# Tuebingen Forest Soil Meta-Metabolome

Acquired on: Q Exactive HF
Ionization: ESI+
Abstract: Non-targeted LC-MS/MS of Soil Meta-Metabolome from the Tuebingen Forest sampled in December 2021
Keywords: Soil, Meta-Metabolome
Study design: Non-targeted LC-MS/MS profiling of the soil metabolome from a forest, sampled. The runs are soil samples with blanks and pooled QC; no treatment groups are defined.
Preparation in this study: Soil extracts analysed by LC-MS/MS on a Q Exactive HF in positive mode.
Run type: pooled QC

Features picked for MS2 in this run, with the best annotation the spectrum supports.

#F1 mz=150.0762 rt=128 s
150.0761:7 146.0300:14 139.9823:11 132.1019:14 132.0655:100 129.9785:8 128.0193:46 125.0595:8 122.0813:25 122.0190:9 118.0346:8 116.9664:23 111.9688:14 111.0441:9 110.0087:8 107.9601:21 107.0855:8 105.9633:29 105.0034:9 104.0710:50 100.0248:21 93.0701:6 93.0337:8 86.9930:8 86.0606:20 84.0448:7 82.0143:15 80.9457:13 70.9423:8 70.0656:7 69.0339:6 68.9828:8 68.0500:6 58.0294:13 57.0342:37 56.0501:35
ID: Ion C5H12NO4+, likely [M+H]+ of C5H11NO4; structure open. Estimated probability 0.94.
Fragment ions: 56.0501 C3H6N+ (C2H6O4 lost) | 57.0342 C3H5O+ (C2H7NO3 lost) | 58.0294 C2H4NO+ (C3H8O3 lost) | 68.0500 C4H6N+ (CH6O4 lost) | 69.0339 C4H5O+ (CH7NO3 lost) | 70.0656 C4H8N+ (CH4O4 lost) | 84.0448 C4H6NO+ (CH6O3 lost) | 86.0606 C4H8NO+ (CH2O2 + H2O lost) | 104.0710 C4H10NO2+ (CH2O2 lost) | 122.0813 C4H12NO3+ (CO lost) | 132.0655 C5H10NO3+ (H2O lost) | 150.0761 C5H12NO4+ precursor

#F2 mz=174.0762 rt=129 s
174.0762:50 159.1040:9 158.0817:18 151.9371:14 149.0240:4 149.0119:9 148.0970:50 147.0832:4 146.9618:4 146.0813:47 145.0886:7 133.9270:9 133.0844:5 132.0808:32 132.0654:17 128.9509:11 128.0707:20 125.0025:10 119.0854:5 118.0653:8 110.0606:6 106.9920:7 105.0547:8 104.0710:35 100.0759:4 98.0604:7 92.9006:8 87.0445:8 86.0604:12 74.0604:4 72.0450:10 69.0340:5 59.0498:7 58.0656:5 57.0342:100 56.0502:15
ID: The ion is C7H12NO4+. Estimated probability 0.98.
Fragment ions: 56.0502 C3H6N+ | 57.0342 C3H5O+ | 58.0656 C3H8N+ | 59.0498 C3H7O+ | 69.0340 C4H5O+ | 72.0450 C3H6NO+ | 86.0604 C4H8NO+ (C3H4O3 lost) | 87.0445 C4H7O2+ (C3H5NO2 lost) | 98.0604 C5H8NO+ (C2H4O3 lost) | 100.0759 C5H10NO+ (C2H2O3 lost) | 104.0710 C4H10NO2+ (C3H2O2 lost) | 105.0547 C4H9O3+ (C3H3NO lost) | 110.0606 C6H8NO+ (CH2O2 + H2O lost) | 128.0707 C6H10NO2+ (CH2O2 lost) | 132.0654 C5H10NO3+ (C2H2O lost) | 146.0813 C6H12NO3+ (CO lost) | 174.0762 C7H12NO4+ precursor

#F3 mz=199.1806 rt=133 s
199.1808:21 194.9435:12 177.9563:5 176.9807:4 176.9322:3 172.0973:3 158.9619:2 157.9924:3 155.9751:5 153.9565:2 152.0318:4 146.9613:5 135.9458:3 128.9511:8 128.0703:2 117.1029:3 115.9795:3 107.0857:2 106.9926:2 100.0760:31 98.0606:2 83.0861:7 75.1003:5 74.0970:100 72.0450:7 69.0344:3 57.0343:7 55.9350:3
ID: Ion C11H23N2O+, likely [M+H]+ of C11H22N2O; structure open. Estimated probability 0.96.
Ranked candidates for C11H22N2O [M+H]+: 0.45 3-cyclohexyl-1,1-diethylurea, CCN(CC)C(=O)NC1CCCCC1 | 0.55 other
Fragment ions: 57.0343 C3H5O+ | 72.0450 C3H6NO+ | 74.0970 C4H12N+ | 83.0861 C6H11+ | 100.0760 C5H10NO+ (C6H13N lost) | 199.1808 C11H23N2O+ precursor

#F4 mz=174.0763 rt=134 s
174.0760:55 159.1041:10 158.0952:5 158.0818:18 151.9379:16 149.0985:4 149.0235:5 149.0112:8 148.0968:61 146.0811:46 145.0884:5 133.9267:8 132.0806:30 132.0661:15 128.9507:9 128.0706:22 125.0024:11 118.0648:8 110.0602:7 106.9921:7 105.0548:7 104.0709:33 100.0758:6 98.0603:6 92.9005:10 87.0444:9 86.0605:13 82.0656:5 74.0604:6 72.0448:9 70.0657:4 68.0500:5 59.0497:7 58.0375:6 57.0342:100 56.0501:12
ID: The ion is C7H12NO4+. Estimated probability 0.98.
Fragment ions: 56.0501 C3H6N+ | 57.0342 C3H5O+ | 59.0497 C3H7O+ | 68.0500 C4H6N+ | 70.0657 C4H8N+ | 72.0448 C3H6NO+ | 74.0604 C3H8NO+ | 82.0656 C5H8N+ (C2H4O4 lost) | 86.0605 C4H8NO+ (C3H4O3 lost) | 87.0444 C4H7O2+ (C3H5NO2 lost) | 98.0603 C5H8NO+ (C2H4O3 lost) | 100.0758 C5H10NO+ (C2H2O3 lost) | 104.0709 C4H10NO2+ (C3H2O2 lost) | 105.0548 C4H9O3+ (C3H3NO lost) | 110.0602 C6H8NO+ (CH2O2 + H2O lost) | 128.0706 C6H10NO2+ (CH2O2 lost) | 132.0661 C5H10NO3+ (C2H2O lost) | 146.0811 C6H12NO3+ (CO lost) | 174.0760 C7H12NO4+ precursor

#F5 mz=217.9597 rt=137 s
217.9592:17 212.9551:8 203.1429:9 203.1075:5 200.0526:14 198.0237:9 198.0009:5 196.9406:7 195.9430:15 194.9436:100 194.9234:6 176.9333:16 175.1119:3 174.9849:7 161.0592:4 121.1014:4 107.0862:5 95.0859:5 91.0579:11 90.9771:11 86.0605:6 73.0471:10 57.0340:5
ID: No confident match or formula.

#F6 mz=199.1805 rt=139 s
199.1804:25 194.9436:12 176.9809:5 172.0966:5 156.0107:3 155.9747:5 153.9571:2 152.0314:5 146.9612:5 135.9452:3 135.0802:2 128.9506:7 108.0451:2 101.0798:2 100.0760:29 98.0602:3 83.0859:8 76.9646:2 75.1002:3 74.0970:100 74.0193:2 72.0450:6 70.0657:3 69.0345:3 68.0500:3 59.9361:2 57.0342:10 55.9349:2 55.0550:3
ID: Ion C11H23N2O+, likely [M+H]+ of C11H22N2O; structure open. Estimated probability 0.95.
Ranked candidates for C11H22N2O [M+H]+: 0.45 3-cyclohexyl-1,1-diethylurea, CCN(CC)C(=O)NC1CCCCC1 | 0.55 other
Fragment ions: 57.0342 C3H5O+ | 72.0450 C3H6NO+ | 74.0970 C4H12N+ | 83.0859 C6H11+ | 100.0760 C5H10NO+ (C6H13N lost) | 199.1804 C11H23N2O+ precursor

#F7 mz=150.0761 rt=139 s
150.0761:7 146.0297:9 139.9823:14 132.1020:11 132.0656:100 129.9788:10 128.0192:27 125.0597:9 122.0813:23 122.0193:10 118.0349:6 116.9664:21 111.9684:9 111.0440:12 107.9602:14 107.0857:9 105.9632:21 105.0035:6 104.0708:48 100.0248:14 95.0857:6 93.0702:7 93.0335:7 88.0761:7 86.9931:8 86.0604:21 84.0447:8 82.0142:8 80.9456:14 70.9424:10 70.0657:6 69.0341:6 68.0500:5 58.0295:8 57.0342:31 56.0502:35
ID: Ion C5H12NO4+, likely [M+H]+ of C5H11NO4; structure open. Estimated probability 0.94.
Fragment ions: 56.0502 C3H6N+ (C2H6O4 lost) | 57.0342 C3H5O+ (C2H7NO3 lost) | 58.0295 C2H4NO+ (C3H8O3 lost) | 68.0500 C4H6N+ (CH6O4 lost) | 69.0341 C4H5O+ (CH7NO3 lost) | 70.0657 C4H8N+ (CH4O4 lost) | 84.0447 C4H6NO+ (CH6O3 lost) | 86.0604 C4H8NO+ (CH2O2 + H2O lost) | 88.0761 C4H10NO+ (CH2O3 lost) | 104.0708 C4H10NO2+ (CH2O2 lost) | 122.0813 C4H12NO3+ (CO lost) | 132.0656 C5H10NO3+ (H2O lost) | 150.0761 C5H12NO4+ precursor

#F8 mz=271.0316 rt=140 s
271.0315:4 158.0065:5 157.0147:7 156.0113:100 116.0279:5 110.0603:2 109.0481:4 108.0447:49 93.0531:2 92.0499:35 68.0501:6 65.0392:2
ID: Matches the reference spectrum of sulfamethizole. Formula C9H10N4O2S2, ion [M+H]+, structure Cc1nnc(NS(=O)(=O)c2ccc(N)cc2)s1.
Fragment ions: 65.0392 C5H5+ | 92.0499 C6H6N+ (*c1ccc(N)cc1) | 108.0447 C6H6NO+ | 110.0603 C6H8NO+ | 116.0279 C3H6N3S+ | 156.0113 C6H6NO2S+ (*S(=O)(=O)c1ccc(N)cc1) | 271.0315 C9H11N4O2S2+ precursor

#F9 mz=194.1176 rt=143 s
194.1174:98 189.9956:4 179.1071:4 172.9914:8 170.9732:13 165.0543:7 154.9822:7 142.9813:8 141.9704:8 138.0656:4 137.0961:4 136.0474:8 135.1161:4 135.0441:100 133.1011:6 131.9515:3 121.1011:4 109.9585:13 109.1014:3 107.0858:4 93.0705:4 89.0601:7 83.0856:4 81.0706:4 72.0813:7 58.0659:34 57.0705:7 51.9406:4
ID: The ion is C11H16NO2+. Estimated probability 0.96.
Fragment ions: 57.0705 C4H9+ | 58.0659 C3H8N+ | 72.0813 C4H10N+ | 81.0706 C6H9+ | 107.0858 C8H11+ (C3H5NO2 lost) | 133.1011 C10H13+ (CH3NO2 lost) | 135.0441 C8H7O2+ (C3H9N lost) | 135.1161 C10H15+ (CHNO2 lost) | 194.1174 C11H16NO2+ precursor

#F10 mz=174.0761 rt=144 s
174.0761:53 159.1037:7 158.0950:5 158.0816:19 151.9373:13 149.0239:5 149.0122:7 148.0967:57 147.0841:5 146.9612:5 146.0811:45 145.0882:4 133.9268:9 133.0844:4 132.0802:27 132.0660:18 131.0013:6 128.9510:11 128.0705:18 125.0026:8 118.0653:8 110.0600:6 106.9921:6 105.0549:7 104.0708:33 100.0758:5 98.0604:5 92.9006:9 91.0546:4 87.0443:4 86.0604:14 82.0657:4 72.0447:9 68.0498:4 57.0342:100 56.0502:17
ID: The ion is C7H12NO4+. Estimated probability 0.98.
Fragment ions: 56.0502 C3H6N+ | 57.0342 C3H5O+ | 72.0447 C3H6NO+ | 82.0657 C5H8N+ (C2H4O4 lost) | 86.0604 C4H8NO+ (C3H4O3 lost) | 87.0443 C4H7O2+ (C3H5NO2 lost) | 98.0604 C5H8NO+ (C2H4O3 lost) | 100.0758 C5H10NO+ (C2H2O3 lost) | 104.0708 C4H10NO2+ (C3H2O2 lost) | 105.0549 C4H9O3+ (C3H3NO lost) | 110.0600 C6H8NO+ (CH2O2 + H2O lost) | 128.0705 C6H10NO2+ (CH2O2 lost) | 132.0660 C5H10NO3+ (C2H2O lost) | 146.0811 C6H12NO3+ (CO lost) | 174.0761 C7H12NO4+ precursor

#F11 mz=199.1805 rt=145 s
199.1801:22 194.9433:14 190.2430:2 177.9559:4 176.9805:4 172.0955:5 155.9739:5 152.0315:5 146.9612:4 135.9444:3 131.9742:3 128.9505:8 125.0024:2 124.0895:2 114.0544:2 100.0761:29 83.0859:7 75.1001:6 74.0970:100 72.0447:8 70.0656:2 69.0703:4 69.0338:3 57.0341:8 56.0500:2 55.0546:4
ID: Ion C11H23N2O+, likely [M+H]+ of C11H22N2O; structure open. Likely class: Organic carbonic acids and derivatives. Estimated probability 0.96.
Ranked candidates for C11H22N2O [M+H]+: 0.45 3-cyclohexyl-1,1-diethylurea, CCN(CC)C(=O)NC1CCCCC1 | 0.55 other
Fragment ions: 57.0341 C3H5O+ | 72.0447 C3H6NO+ | 74.0970 C4H12N+ | 83.0859 C6H11+ | 100.0761 C5H10NO+ (C6H13N lost) | 199.1801 C11H23N2O+ precursor

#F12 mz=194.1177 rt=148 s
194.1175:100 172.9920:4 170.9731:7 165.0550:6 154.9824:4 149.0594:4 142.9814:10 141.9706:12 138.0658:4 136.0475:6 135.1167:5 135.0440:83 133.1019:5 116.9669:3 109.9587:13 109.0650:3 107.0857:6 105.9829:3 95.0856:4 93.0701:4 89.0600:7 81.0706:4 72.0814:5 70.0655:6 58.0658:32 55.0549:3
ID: The ion is C11H16NO2+. Estimated probability 0.96.
Fragment ions: 58.0658 C3H8N+ | 70.0655 C4H8N+ | 72.0814 C4H10N+ | 81.0706 C6H9+ | 93.0701 C7H9+ | 95.0856 C7H11+ (C4H5NO2 lost) | 107.0857 C8H11+ (C3H5NO2 lost) | 133.1019 C10H13+ (CH3NO2 lost) | 135.0440 C8H7O2+ (C3H9N lost) | 135.1167 C10H15+ (CHNO2 lost) | 149.0594 C9H9O2+ (C2H7N lost) | 194.1175 C11H16NO2+ precursor

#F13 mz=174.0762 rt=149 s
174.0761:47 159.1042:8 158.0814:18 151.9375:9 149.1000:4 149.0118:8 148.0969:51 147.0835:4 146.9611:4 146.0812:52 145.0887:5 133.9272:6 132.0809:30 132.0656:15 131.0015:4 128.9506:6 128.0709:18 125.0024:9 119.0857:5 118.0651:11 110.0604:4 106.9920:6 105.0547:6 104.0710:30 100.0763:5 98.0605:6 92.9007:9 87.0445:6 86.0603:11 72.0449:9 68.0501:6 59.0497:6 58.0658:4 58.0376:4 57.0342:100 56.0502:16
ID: The ion is C7H12NO4+. Estimated probability 0.98.
Fragment ions: 56.0502 C3H6N+ | 57.0342 C3H5O+ | 59.0497 C3H7O+ | 68.0501 C4H6N+ | 72.0449 C3H6NO+ | 86.0603 C4H8NO+ (C3H4O3 lost) | 87.0445 C4H7O2+ (C3H5NO2 lost) | 98.0605 C5H8NO+ (C2H4O3 lost) | 100.0763 C5H10NO+ (C2H2O3 lost) | 104.0710 C4H10NO2+ (C3H2O2 lost) | 105.0547 C4H9O3+ (C3H3NO lost) | 128.0709 C6H10NO2+ (CH2O2 lost) | 132.0656 C5H10NO3+ (C2H2O lost) | 146.0812 C6H12NO3+ (CO lost) | 174.0761 C7H12NO4+ precursor

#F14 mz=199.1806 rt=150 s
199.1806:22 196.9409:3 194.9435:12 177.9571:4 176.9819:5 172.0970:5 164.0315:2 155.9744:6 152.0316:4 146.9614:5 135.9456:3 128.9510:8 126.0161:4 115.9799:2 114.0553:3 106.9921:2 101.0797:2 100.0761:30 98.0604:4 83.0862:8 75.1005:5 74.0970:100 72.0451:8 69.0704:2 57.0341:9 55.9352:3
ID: Ion C11H23N2O+, likely [M+H]+ of C11H22N2O; structure open. Estimated probability 0.96.
Ranked candidates for C11H22N2O [M+H]+: 0.45 3-cyclohexyl-1,1-diethylurea, CCN(CC)C(=O)NC1CCCCC1 | 0.55 other
Fragment ions: 57.0341 C3H5O+ | 72.0451 C3H6NO+ | 74.0970 C4H12N+ | 83.0862 C6H11+ | 100.0761 C5H10NO+ (C6H13N lost) | 199.1806 C11H23N2O+ precursor

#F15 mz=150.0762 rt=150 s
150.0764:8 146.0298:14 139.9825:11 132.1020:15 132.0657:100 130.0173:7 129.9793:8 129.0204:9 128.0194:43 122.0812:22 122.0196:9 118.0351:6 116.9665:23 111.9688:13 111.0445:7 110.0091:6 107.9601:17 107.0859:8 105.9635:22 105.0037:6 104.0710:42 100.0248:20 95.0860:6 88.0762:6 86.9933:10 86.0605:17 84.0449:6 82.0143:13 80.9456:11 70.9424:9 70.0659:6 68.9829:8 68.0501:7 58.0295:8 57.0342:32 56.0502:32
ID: Ion C5H12NO4+, likely [M+H]+ of C5H11NO4; structure open. Estimated probability 0.94.
Fragment ions: 56.0502 C3H6N+ (C2H6O4 lost) | 57.0342 C3H5O+ (C2H7NO3 lost) | 58.0295 C2H4NO+ (C3H8O3 lost) | 68.0501 C4H6N+ (CH6O4 lost) | 70.0659 C4H8N+ (CH4O4 lost) | 84.0449 C4H6NO+ (CH6O3 lost) | 86.0605 C4H8NO+ (CH2O2 + H2O lost) | 88.0762 C4H10NO+ (CH2O3 lost) | 104.0710 C4H10NO2+ (CH2O2 lost) | 122.0812 C4H12NO3+ (CO lost) | 132.0657 C5H10NO3+ (H2O lost) | 150.0764 C5H12NO4+ precursor

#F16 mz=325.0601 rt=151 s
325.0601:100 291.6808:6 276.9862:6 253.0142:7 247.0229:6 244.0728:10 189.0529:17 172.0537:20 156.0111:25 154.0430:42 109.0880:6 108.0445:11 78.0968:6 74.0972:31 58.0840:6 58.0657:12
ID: No annotation.

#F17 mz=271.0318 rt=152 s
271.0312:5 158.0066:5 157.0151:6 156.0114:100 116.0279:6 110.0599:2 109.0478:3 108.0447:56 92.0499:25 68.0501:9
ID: sulfamethizole, C9H10N4O2S2, [M+H]+, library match (level 2). SMILES Cc1nnc(NS(=O)(=O)c2ccc(N)cc2)s1.
Fragment ions: 68.0501 C4H6N+ | 92.0499 C6H6N+ (*c1ccc(N)cc1) | 108.0447 C6H6NO+ | 110.0599 C6H8NO+ | 116.0279 C3H6N3S+ | 156.0114 C6H6NO2S+ (*S(=O)(=O)c1ccc(N)cc1) | 271.0312 C9H11N4O2S2+ precursor

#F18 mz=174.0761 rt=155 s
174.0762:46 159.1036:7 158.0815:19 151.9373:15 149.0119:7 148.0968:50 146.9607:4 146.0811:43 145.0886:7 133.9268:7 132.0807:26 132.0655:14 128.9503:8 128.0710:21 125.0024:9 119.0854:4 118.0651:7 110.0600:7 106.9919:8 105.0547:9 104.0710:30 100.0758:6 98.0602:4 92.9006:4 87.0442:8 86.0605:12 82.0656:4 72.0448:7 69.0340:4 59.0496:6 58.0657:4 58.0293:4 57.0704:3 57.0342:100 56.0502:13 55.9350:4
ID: The ion is C7H12NO4+. Estimated probability 0.98.
Fragment ions: 56.0502 C3H6N+ | 57.0342 C3H5O+ | 58.0293 C2H4NO+ | 59.0496 C3H7O+ | 69.0340 C4H5O+ | 72.0448 C3H6NO+ | 82.0656 C5H8N+ (C2H4O4 lost) | 86.0605 C4H8NO+ (C3H4O3 lost) | 87.0442 C4H7O2+ (C3H5NO2 lost) | 98.0602 C5H8NO+ (C2H4O3 lost) | 100.0758 C5H10NO+ (C2H2O3 lost) | 104.0710 C4H10NO2+ (C3H2O2 lost) | 105.0547 C4H9O3+ (C3H3NO lost) | 110.0600 C6H8NO+ (CH2O2 + H2O lost) | 128.0710 C6H10NO2+ (CH2O2 lost) | 132.0655 C5H10NO3+ (C2H2O lost) | 146.0811 C6H12NO3+ (CO lost) | 174.0762 C7H12NO4+ precursor
